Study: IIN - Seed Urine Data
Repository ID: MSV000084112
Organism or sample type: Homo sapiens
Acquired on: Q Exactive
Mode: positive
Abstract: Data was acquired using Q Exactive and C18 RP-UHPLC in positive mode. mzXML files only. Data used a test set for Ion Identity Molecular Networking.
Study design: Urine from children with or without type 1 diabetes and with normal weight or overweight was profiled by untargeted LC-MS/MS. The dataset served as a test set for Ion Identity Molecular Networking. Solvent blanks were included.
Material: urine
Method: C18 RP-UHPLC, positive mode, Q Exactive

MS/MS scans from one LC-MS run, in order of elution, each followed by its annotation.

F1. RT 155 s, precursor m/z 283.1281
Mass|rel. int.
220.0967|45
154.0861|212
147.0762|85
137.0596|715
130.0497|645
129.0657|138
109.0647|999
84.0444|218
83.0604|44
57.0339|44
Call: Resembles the [M+H]+ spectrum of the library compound (CC=CC=CC(=O)NC(CCC(N)=O)C(=O)O, m/z 241.1183); the precursor differs by +C2H2O. (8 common, 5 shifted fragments) Formula C13H18N2O5, [M+H]+. The scaffold is a hypothesis.
Assigned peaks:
  m/z 154.0861 C8H12NO2+
  m/z 147.0762 C5H11N2O3+
  m/z 137.0596 C8H9O2+
  m/z 130.0497 C5H8NO3+
  m/z 129.0657 C5H9N2O2+
  m/z 109.0647 C7H9O+
  m/z 84.0444 C4H6NO+
  m/z 83.0604 C4H7N2+
  m/z 57.0339 C3H5O+

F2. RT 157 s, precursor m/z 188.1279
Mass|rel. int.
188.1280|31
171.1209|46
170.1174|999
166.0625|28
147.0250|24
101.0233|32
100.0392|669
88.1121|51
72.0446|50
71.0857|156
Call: Ion C9H18NO3+, likely [M+H]+ of C9H17NO3; structure open. Confidence 0.98.
Assigned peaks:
  m/z 188.1280 C9H18NO3+ precursor
  m/z 170.1174 C9H16NO2+ (H2O lost)
  m/z 100.0392 C4H6NO2+ (C5H12O lost)
  m/z 88.1121 C5H14N+
  m/z 72.0446 C3H6NO+
  m/z 71.0857 C5H11+
Candidates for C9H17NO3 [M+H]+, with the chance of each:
  4-oxo-4-(pentylamino)butanoic acid, CCCCCNC(=O)CCC(=O)O 0.41
  not listed 0.59

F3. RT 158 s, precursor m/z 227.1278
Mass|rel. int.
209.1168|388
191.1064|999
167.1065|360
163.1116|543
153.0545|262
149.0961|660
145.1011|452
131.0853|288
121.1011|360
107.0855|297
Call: Ion formula C12H19O4+; adduct and structure open. Confidence 1.00.
Assigned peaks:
  m/z 209.1168 C12H17O3+ (H2O lost)
  m/z 191.1064 C12H15O2+ (2 H2O lost)
  m/z 167.1065 C10H15O2+ (C2H4O2 lost)
  m/z 163.1116 C11H15O+ (CH2O2 + H2O lost)
  m/z 153.0545 C8H9O3+ (C4H10O lost)
  m/z 149.0961 C10H13O+ (C2H6O3 lost)
  m/z 145.1011 C11H13+ (CH6O4 lost)
  m/z 131.0853 C10H11+ (C2H8O4 lost)
  m/z 121.1011 C9H13+
  m/z 107.0855 C8H11+

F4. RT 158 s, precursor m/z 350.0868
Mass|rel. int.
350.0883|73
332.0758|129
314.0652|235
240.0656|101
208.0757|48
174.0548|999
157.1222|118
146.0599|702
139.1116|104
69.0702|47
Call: Ion C16H16NO8+, likely [M+H]+ of C16H15NO8; structure open. Confidence 0.97.
Assigned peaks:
  m/z 350.0883 C16H16NO8+ precursor
  m/z 332.0758 C16H14NO7+ (H2O lost)
  m/z 314.0652 C16H12NO6+ (2 H2O lost)
  m/z 240.0656 C14H10NO3+
  m/z 208.0757 C14H10NO+
  m/z 174.0548 C10H8NO2+
  m/z 146.0599 C9H8NO+
  m/z 69.0702 C5H9+

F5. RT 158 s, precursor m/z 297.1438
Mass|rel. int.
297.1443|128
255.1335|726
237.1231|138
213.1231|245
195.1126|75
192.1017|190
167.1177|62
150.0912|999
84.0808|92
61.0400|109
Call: Ion C14H21N2O5+, likely [M+H]+ of C14H20N2O5; structure open. Likely class: Carboxylic acids and derivatives. Confidence 0.82.
Assigned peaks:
  m/z 297.1443 C14H21N2O5+ precursor
  m/z 255.1335 C12H19N2O4+ (C2H2O lost)
  m/z 237.1231 C12H17N2O3+ (C2H4O2 lost)
  m/z 213.1231 C10H17N2O3+ (C4H4O2 lost)
  m/z 195.1126 C10H15N2O2+
  m/z 192.1017 C11H14NO2+
  m/z 167.1177 C9H15N2O+
  m/z 150.0912 C9H12NO+
  m/z 84.0808 C5H10N+

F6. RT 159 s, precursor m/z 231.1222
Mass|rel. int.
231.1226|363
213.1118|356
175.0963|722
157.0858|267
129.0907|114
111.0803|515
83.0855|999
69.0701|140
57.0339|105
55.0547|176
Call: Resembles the [M+H]+ spectrum of Suberyl glycine (O=C(O)CCCCCCC(O)=NCC(=O)O, m/z 232.1179); the precursor differs by +CH -N. (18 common, 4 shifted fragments) Ion C11H19O5+, neutral C11H18O5. The scaffold is a hypothesis.
Assigned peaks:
  m/z 231.1226 C11H19O5+ precursor
  m/z 213.1118 C11H17O4+ (H2O lost)
  m/z 175.0963 C8H15O4+ (C3H4O lost)
  m/z 157.0858 C8H13O3+ (C3H6O2 lost)
  m/z 129.0907 C7H13O2+
  m/z 111.0803 C7H11O+
  m/z 83.0855 C6H11+
  m/z 69.0701 C5H9+
  m/z 55.0547 C4H7+

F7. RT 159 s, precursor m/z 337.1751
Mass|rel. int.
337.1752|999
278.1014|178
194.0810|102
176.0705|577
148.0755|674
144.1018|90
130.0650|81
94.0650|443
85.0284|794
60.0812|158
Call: Ion C17H25N2O5+, likely [M+H]+ of C17H24N2O5; structure open. Confidence 0.90.
Assigned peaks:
  m/z 337.1752 C17H25N2O5+ precursor
  m/z 278.1014 C14H16NO5+ (C3H9N lost)
  m/z 194.0810 C10H12NO3+
  m/z 176.0705 C10H10NO2+
  m/z 148.0755 C9H10NO+
  m/z 144.1018 C7H14NO2+
  m/z 130.0650 C9H8N+
  m/z 94.0650 C6H8N+
  m/z 85.0284 C4H5O2+
  m/z 60.0812 C3H10N+
Candidates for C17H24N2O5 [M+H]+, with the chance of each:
  C[N+](C)(C)CC(CC(=O)[O-])OC(=O)CCC(=O)Nc1ccccc1 (in silico) 0.22
  not listed 0.78

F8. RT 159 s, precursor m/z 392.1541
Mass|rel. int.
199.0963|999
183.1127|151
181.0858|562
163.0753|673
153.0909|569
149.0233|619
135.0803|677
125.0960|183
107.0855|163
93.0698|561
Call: Ion C16H26NO10+, likely [M+NH4]+ of C16H22O10; structure open. Confidence 0.99.
Assigned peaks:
  m/z 199.0963 C10H15O4+
  m/z 181.0858 C10H13O3+
  m/z 163.0753 C10H11O2+
  m/z 153.0909 C9H13O2+
  m/z 149.0233 C8H5O3+
  m/z 135.0803 C9H11O+
  m/z 125.0960 C8H13O+
  m/z 107.0855 C8H11+
  m/z 93.0698 C7H9+

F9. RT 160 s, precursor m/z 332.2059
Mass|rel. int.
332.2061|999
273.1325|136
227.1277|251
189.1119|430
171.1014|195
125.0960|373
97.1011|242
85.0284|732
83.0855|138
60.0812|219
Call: Level 3: CAR 9:1;O2 | C16H29NO6 | [M+H]+. The places of the oxygens and of any double bond are not determined.
Assigned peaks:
  m/z 332.2061 C16H30NO6+ precursor
  m/z 273.1325 C13H21O6+ (C3H9N lost)
  m/z 227.1277 C12H19O4+
  m/z 189.1119 C9H17O4+
  m/z 171.1014 C9H15O3+
  m/z 125.0960 C8H13O+
  m/z 97.1011 C7H13+
  m/z 85.0284 C4H5O2+
  m/z 83.0855 C6H11+
  m/z 60.0812 C3H10N+

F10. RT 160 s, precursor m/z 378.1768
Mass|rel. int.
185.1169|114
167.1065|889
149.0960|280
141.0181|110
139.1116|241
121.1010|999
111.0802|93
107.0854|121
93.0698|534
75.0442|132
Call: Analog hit: [(2S,3R,4S,5S,6R)-3,4,5-trihydroxy-6-(hydroxymethyl)oxan-2-yl] (2E,6E)-8-hydroxy-2,6-dimethylocta-2,6-dienoate | CC(=CCO)CCC=C(C)C(=O)OC1OC(CO)C(O)C(O)C1O | [M+NH4]+ | delta +13.9793 | +O -H2. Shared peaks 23, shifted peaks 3. Likely C16H24O9, observed as [M+NH4]+. Most simply CH2 oxidized to a carbonyl, position undetermined. Treat the relationship as a lead only.
Assigned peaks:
  m/z 185.1169 C10H17O3+
  m/z 167.1065 C10H15O2+
  m/z 149.0960 C10H13O+
  m/z 141.0181 C6H5O4+
  m/z 139.1116 C9H15O+
  m/z 121.1010 C9H13+
  m/z 111.0802 C7H11O+
  m/z 107.0854 C8H11+
  m/z 93.0698 C7H9+
  m/z 75.0442 C3H7O2+

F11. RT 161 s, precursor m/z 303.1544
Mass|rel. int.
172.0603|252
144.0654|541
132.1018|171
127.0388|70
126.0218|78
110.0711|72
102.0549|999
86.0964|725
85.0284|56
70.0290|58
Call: Ion C13H23N2O6+, likely [M+H]+ of C13H22N2O6; structure open. Confidence 0.89.
Assigned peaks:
  m/z 172.0603 C7H10NO4+
  m/z 144.0654 C6H10NO3+
  m/z 132.1018 C6H14NO2+
  m/z 127.0388 C6H7O3+
  m/z 102.0549 C4H8NO2+
  m/z 86.0964 C5H12N+
  m/z 85.0284 C4H5O2+
  m/z 70.0290 C3H4NO+

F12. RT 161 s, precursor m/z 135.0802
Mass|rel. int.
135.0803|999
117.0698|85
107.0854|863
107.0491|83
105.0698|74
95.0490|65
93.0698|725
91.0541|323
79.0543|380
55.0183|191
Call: Ion formula C9H11O+; adduct and structure open. Confidence 1.00. Possibly an in-source product of F8.
Assigned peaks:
  m/z 135.0803 C9H11O+ precursor
  m/z 117.0698 C9H9+ (H2O lost)
  m/z 107.0854 C8H11+ (CO lost)
  m/z 107.0491 C7H7O+ (C2H4 lost)
  m/z 105.0698 C8H9+ (CH2O lost)
  m/z 95.0490 C6H7O+ (C3H4 lost)
  m/z 93.0698 C7H9+ (C2H2O lost)
  m/z 91.0541 C7H7+ (C2H4O lost)
  m/z 79.0543 C6H7+ (C3H4O lost)
  m/z 55.0183 C3H3O+ (C6H8 lost)

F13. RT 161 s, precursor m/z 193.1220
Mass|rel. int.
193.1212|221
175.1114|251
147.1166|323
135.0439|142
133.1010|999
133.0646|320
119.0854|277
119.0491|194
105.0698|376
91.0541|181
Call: Ion formula C12H17O2+; adduct and structure open. Confidence 1.00.
Assigned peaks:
  m/z 193.1212 C12H17O2+ precursor
  m/z 175.1114 C12H15O+ (H2O lost)
  m/z 147.1166 C11H15+ (CH2O2 lost)
  m/z 135.0439 C8H7O2+ (C4H10 lost)
  m/z 133.1010 C10H13+ (C2H4O2 lost)
  m/z 133.0646 C9H9O+ (C3H8O lost)
  m/z 119.0854 C9H11+ (C3H6O2 lost)
  m/z 119.0491 C8H7O+ (C4H10O lost)
  m/z 105.0698 C8H9+ (C4H8O2 lost)
  m/z 91.0541 C7H7+

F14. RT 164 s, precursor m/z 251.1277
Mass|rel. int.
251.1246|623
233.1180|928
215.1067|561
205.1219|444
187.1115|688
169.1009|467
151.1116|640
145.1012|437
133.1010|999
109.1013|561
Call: No confident match or formula.

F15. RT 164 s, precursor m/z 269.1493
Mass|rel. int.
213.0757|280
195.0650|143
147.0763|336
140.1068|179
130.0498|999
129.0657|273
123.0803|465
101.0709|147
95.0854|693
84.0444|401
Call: Ion C13H21N2O4+, likely [M+H]+ of C13H20N2O4; structure open. Likely class: Carboxylic acids and derivatives. Confidence 0.72.
Assigned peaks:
  m/z 195.0650 C10H11O4+ (C3H10N2 lost)
  m/z 147.0763 C5H11N2O3+
  m/z 140.1068 C8H14NO+
  m/z 130.0498 C5H8NO3+
  m/z 129.0657 C5H9N2O2+
  m/z 123.0803 C8H11O+
  m/z 101.0709 C4H9N2O+
  m/z 95.0854 C7H11+
  m/z 84.0444 C4H6NO+

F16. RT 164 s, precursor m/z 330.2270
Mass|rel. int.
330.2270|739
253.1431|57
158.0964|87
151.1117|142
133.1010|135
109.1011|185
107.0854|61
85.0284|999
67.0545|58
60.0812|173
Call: Lipid: CAR 10:1;O (C17H31NO5, [M+H]+).
Assigned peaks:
  m/z 330.2270 C17H32NO5+ precursor
  m/z 253.1431 C14H21O4+ (C3H11NO lost)
  m/z 158.0964 C11H12N+
  m/z 151.1117 C10H15O+
  m/z 133.1010 C10H13+
  m/z 109.1011 C8H13+
  m/z 107.0854 C8H11+
  m/z 85.0284 C4H5O2+
  m/z 67.0545 C5H7+
  m/z 60.0812 C3H10N+

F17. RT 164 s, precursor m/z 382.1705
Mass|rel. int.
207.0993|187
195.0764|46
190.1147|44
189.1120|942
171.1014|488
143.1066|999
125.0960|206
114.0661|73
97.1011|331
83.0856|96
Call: Ion C15H28NO10+, likely [M+NH4]+ of C15H24O10; structure open. Confidence 0.97.
Assigned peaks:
  m/z 189.1120 C9H17O4+
  m/z 171.1014 C9H15O3+
  m/z 143.1066 C8H15O2+
  m/z 125.0960 C8H13O+
  m/z 97.1011 C7H13+
  m/z 83.0856 C6H11+

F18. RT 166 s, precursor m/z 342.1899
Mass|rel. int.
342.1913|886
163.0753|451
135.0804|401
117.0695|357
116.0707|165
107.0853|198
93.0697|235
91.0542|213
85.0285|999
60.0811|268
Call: Level 3: CAR 10:3;O2 | C17H27NO6 | [M+H]+.
Assigned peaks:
  m/z 342.1913 C17H28NO6+ precursor
  m/z 163.0753 C10H11O2+
  m/z 135.0804 C9H11O+
  m/z 117.0695 C9H9+
  m/z 116.0707 C5H10NO2+
  m/z 107.0853 C8H11+
  m/z 93.0697 C7H9+
  m/z 91.0542 C7H7+
  m/z 85.0285 C4H5O2+
  m/z 60.0811 C3H10N+

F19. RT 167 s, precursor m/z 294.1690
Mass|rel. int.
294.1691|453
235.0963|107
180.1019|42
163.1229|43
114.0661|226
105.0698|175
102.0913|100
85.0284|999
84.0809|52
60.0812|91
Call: Ion formula C16H24NO4+; adduct and structure open. Confidence 1.00.
Assigned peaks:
  m/z 294.1691 C16H24NO4+ precursor
  m/z 235.0963 C13H15O4+ (C3H9N lost)
  m/z 180.1019 C10H14NO2+
  m/z 105.0698 C8H9+
  m/z 102.0913 C5H12NO+
  m/z 85.0284 C4H5O2+
  m/z 84.0809 C5H10N+
  m/z 60.0812 C3H10N+

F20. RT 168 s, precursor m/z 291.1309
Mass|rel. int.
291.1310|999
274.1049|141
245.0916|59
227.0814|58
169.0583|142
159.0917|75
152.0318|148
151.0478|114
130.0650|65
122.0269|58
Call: Ion C13H20N2NaO4+, likely [M+Na]+ of C13H20N2O4; structure open. Likely class: Carboxylic acids and derivatives. Confidence 0.90.
Assigned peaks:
  m/z 291.1310 C13H20N2NaO4+ precursor
  m/z 274.1049 C13H17NNaO4+ (NH3 lost)
  m/z 169.0583 C5H10N2NaO3+
  m/z 159.0917 C10H11N2+
  m/z 152.0318 C5H7NNaO3+
  m/z 151.0478 C5H8N2NaO2+
  m/z 130.0650 C9H8N+
